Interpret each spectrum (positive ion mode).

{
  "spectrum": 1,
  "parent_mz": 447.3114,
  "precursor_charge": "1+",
  "data": [[99.0449, 8, "C5H7O2+"], [121.1012, 7, "C9H13+"], [147.1172, 12, "C11H15+"], [159.1166, 8, "C12H15+"], [161.1322, 10, "C12H17+"], [173.1328, 11, "C13H17+"], [255.2109, 89, "C19H27+"], [255.2349, 8], [273.2211, 100, "C19H29O+"], [447.3147, 26, "C27H43O5+ precursor"]]
}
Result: C27H43O5+; most likely C27H42O5 as [M+H]+. No structure assigned. Estimated probability 0.95. It comes off at 5.5 min.
Candidates for C27H42O5 [M+H]+, with the chance of each: 0.30 CC1COC2(OC3CC4C5CCC6CC(O)CCC6(C)C5CCC4(C)C3C2C)C(O)C1=O; 0.04 CC1C2C(CC3C4CCC5CC(O)CCC5(C)C4CCC32C)OC12CCC(C(=O)O)CO2 (in silico); 0.66 not listed

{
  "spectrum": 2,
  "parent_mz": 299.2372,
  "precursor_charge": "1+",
  "data": [[81.0342, 30, "C5H5O+"], [81.0706, 40, "C6H9+"], [95.0861, 43, "C7H11+"], [97.1018, 26, "C7H13+"], [109.1018, 28, "C8H13+"], [121.1015, 31, "C9H13+"], [149.1327, 34, "C11H17+"], [187.1128, 62, "C13H15O+"], [281.2264, 33, "C21H29+ (H2O lost)"], [299.2370, 100, "C21H31O+ precursor"]]
}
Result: Composition C21H31O+; not identified further. Estimated probability 0.99. It comes off at 5.6 min.
Candidates for C21H30O [M+H]+, with the chance of each: 0.30 henicosa-10,12,20-trien-1,14-diyn-3-ol, C#CC(O)CCCCCCC=CC=CC#CCCCCC=C; 0.70 not listed

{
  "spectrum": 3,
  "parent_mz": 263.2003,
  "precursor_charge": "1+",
  "data": [[81.0705, 32, "C6H9+"], [93.0705, 31, "C7H9+"], [95.0861, 41, "C7H11+"], [107.0860, 42, "C8H11+"], [109.1016, 29, "C8H13+"], [121.1015, 40, "C9H13+"], [135.1170, 45, "C10H15+"], [147.1171, 19, "C11H15+"], [149.1327, 77, "C11H17+"], [263.2007, 100, "C17H27O2+ precursor"]]
}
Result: Level 3: related to the [M+H-H2O]+ ion of 4-hydroxy-6-[2-(2-methyl-1,2,4a,5,6,7,8,8a-octahydronaphthalen-1-yl)ethyl]oxan-2-one, CC1C=CC2CCCCC2C1CCC1CC(O)CC(=O)O1, with -C (-12.0000 Da). That gives C17H27O2+. Treat the relationship as a lead only. It comes off at 5.6 min.

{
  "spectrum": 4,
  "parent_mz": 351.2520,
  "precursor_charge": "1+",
  "data": [[67.0550, 46, "C5H7+"], [79.0550, 24, "C6H7+"], [81.0706, 42, "C6H9+"], [91.0547, 15, "C7H7+"], [93.0704, 37, "C7H9+"], [95.0860, 36, "C7H11+"], [107.0861, 23, "C8H11+"], [109.1018, 11, "C8H13+"], [121.1013, 11, "C9H13+"], [351.2508, 100, "C21H35O4+ precursor"]]
}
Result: Tentative: 10-Gingerol (C21H34O4, [M+H]+), C(CCCCCCCC)C(O)CC(=O)CCc1ccc(O)c(OC)c1, or a close isomer. Branching and double-bond position are not determined by this spectrum. It comes off at 5.7 min.

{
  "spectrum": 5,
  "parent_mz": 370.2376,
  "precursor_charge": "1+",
  "data": [[69.0706, 9], [84.0814, 16, "C5H10N+"], [86.0971, 67, "C5H12N+"], [98.0969, 24, "C6H12N+"], [112.0761, 20, "C6H10NO+"], [131.0491, 6], [135.0442, 72, "C8H7O2+"], [161.0601, 8], [285.1486, 5, "C18H21O3+ (C5H11N lost)"], [370.2382, 100, "C23H32NO3+ precursor"]]
}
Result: Level 3: related to the [M+H]+ ion of piperettine, O=C(CCCCC=Cc1ccc2c(c1)OCO2)N1CCCCC1, with +C4H6 (+54.0470 Da). Ion C23H32NO3+, neutral C23H31NO3. The scaffold is a hypothesis. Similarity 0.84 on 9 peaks. It comes off at 6.0 min.

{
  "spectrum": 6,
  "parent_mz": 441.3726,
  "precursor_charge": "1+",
  "data": [[95.0860, 100, "C7H11+"], [107.0861, 43, "C8H11+"], [109.1016, 57, "C8H13+"], [111.0811, 33, "C7H11O+"], [121.1016, 35, "C9H13+"], [135.1171, 35, "C10H15+"], [163.1492, 32, "C12H19+"], [165.0909, 46, "C10H13O2+"], [229.1950, 35, "C17H25+"], [423.3623, 32, "C30H47O+ (H2O lost)"]]
}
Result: Composition C30H49O2+; not identified further. Likely class: Prenol lipids. Estimated probability 1.00. It comes off at 6.0 min.

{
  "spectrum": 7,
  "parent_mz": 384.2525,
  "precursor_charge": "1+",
  "data": [[57.0708, 5, "C4H9+"], [86.0970, 35, "C5H12N+"], [131.0496, 11, "C9H7O+"], [135.0443, 100, "C8H7O2+"], [161.0601, 13, "C10H9O2+"], [187.0765, 10, "C12H11O2+"], [283.1714, 8], [285.1847, 6], [311.1664, 6], [384.2547, 65, "C24H34NO3+ precursor"]]
}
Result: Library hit: guineensine; C24H33NO3; [M+H]+; CC(C)CNC(=O)C=CC=CCCCCCCC=Cc1ccc2c(c1)OCO2. The spectrum does not place double bonds or branches. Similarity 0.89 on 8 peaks. It comes off at 6.1 min.

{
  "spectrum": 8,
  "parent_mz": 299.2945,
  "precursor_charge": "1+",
  "data": [[55.0550, 20, "C4H7+"], [57.0707, 24, "C4H9+"], [67.0550, 35, "C5H7+"], [69.0707, 41, "C5H9+"], [81.0706, 72, "C6H9+"], [83.0861, 47, "C6H11+"], [95.0861, 100, "C7H11+"], [97.1017, 29, "C7H13+"], [109.1018, 37, "C8H13+"], [123.1173, 16, "C9H15+"]]
}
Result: C19H39O2+; most likely C19H38O2 as [M+H]+. No structure assigned. Estimated probability 0.86. It comes off at 6.2 min.
Candidates for C19H38O2 [M+H]+, with the chance of each: 0.07 nonadec-10-ene-1,2-diol, CCCCCCCCC=CCCCCCCCC(O)CO; 0.05 10-hydroxynonadecan-2-one, CCCCCCCCCC(O)CCCCCCCC(C)=O; 0.88 not listed

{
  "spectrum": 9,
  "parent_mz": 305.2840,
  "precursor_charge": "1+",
  "data": [[67.0550, 27, "C5H7+"], [69.0707, 21, "C5H9+"], [81.0342, 48], [81.0706, 39, "C6H9+"], [93.0705, 19, "C7H9+"], [95.0862, 44, "C7H11+"], [109.1016, 26, "C8H13+"], [121.1017, 24, "C9H13+"], [287.2739, 19, "C21H35+ (H2O lost)"], [305.2839, 100, "C21H37O+ precursor"]]
}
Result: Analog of b-Caryophyllene oxide (C=C1CCC2OC2(C)CCC2C1CC2(C)C); mass difference +84.0939, +C6H12. So [M+H]+ of C21H36O. The scaffold is a hypothesis. It comes off at 6.3 min.

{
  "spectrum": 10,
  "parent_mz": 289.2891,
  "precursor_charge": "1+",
  "data": [[67.0550, 34, "C5H7+"], [79.0549, 29, "C6H7+"], [81.0705, 43, "C6H9+"], [93.0704, 32, "C7H9+"], [95.0862, 44, "C7H11+"], [107.0860, 34, "C8H11+"], [109.1018, 27, "C8H13+"], [121.1015, 100, "C9H13+"], [135.1173, 64, "C10H15+"], [289.2893, 84, "C21H37+ precursor"]]
}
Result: Composition C21H37+; not identified further. Estimated probability 1.00. It comes off at 6.3 min.
Candidates for C21H38O [M+H-H2O]+, with the chance of each: 0.07 2-ethyl-3-[(2Z,5Z)-heptadeca-2,5-dienyl]oxirane, CCCCCCCCCCCC=CCC=CCC1OC1CC; 0.06 CCC=CCC=CCC=CC(O)CCCCCCCCCC (in silico); 0.04 14-methylicos-3-en-1-yn-5-ol, C#CC=CC(O)CCCCCCCCC(C)CCCCCC; 0.03 19-methylicos-3-en-1-yn-5-ol, C#CC=CC(O)CCCCCCCCCCCCCC(C)C; 0.80 not listed

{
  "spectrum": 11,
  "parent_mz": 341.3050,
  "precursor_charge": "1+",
  "data": [[57.0708, 16, "C4H9+"], [67.0550, 42, "C5H7+"], [69.0706, 32, "C5H9+"], [81.0706, 79, "C6H9+"], [83.0862, 32, "C6H11+"], [95.0861, 100, "C7H11+"], [97.1017, 43, "C7H13+"], [109.1015, 53, "C8H13+"], [111.1173, 17, "C8H15+"], [123.1172, 24, "C9H15+"]]
}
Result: Composition C21H41O3+; not identified further. Estimated probability 1.00. It comes off at 6.7 min.
Candidates for C21H40O3 [M+H]+, with the chance of each: 0.14 (2-heptadec-8-enyl-1,3-dioxolan-4-yl)methanol, CCCCCCCCC=CCCCCCCCC1OCC(CO)O1; 0.86 not listed

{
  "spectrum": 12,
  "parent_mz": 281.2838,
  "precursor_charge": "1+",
  "data": [[57.0707, 67, "C4H9+"], [67.0550, 40, "C5H7+"], [69.0706, 52, "C5H9+"], [71.0863, 63, "C5H11+"], [81.0706, 100, "C6H9+"], [83.0863, 44, "C6H11+"], [95.0861, 85, "C7H11+"], [97.1017, 37, "C7H13+"], [109.1018, 39, "C8H13+"], [123.1171, 29, "C9H15+"]]
}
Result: Composition C19H37O+; not identified further. Estimated probability 1.00. It comes off at 6.7 min.

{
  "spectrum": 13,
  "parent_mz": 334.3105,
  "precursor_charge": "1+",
  "data": [[55.0551, 4, "C4H7+"], [57.0707, 11, "C4H9+"], [67.0550, 9, "C5H7+"], [69.0706, 7, "C5H9+"], [81.0705, 10, "C6H9+"], [83.0862, 4, "C6H11+"], [93.0704, 4, "C7H9+"], [95.0861, 11, "C7H11+"], [109.1016, 7, "C8H13+"], [334.3105, 100, "C22H40NO+ precursor"]]
}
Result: Composition C22H40NO+; not identified further. Likely class: Fatty Acyls. Estimated probability 1.00. It comes off at 6.8 min.

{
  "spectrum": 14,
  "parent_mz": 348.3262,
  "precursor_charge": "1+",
  "data": [[69.0709, 9, "C5H9+"], [86.0970, 17, "C5H12N+"], [112.0766, 13, "C6H10NO+"], [310.2339, 5], [341.0505, 4], [348.3262, 100, "C23H42NO+ precursor"]]
}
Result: Composition C23H42NO+; not identified further. Estimated probability 1.00. It comes off at 7.3 min.

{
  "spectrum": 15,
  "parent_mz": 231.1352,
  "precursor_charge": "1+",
  "data": [[110.0715, 12, "C5H8N3+"], [122.0718, 16, "C6H8N3+"], [148.0869, 14, "C8H10N3+ (C3H5N3 lost)"], [149.0831, 27, "C7H9N4+ (C4H6N2 lost)"], [151.0981, 16, "C7H11N4+ (C4H4N2 lost)"], [189.1135, 22, "C10H13N4+ (CH2N2 lost)"], [190.1094, 21, "C9H12N5+ (C2H3N lost)"], [191.1169, 20, "C9H13N5+•"], [214.1093, 22, "C11H12N5+ (NH3 lost)"], [231.1361, 100, "C11H15N6+ precursor"]]
}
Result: Composition C11H15N6+; not identified further. Another ion of the same compound would help confirm this. Estimated probability 0.94. It comes off at 10.0 min.

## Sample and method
Source: Homo sapiens
Acquired on: Q Exactive
Study design: Pilot study of an anti-inflammatory diet in patients with active rheumatoid arthritis. Plasma and fecal samples were collected from each patient at three time points (T1, T2, T3) during the diet. Food items and blanks were also run.
Clinical group: rheumatoid arthritis
Method: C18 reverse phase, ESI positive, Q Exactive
Extract: methanol-water (1:1)
Time: visit T3
Material: feces
Treatment: anti-inflammatory diet
Title: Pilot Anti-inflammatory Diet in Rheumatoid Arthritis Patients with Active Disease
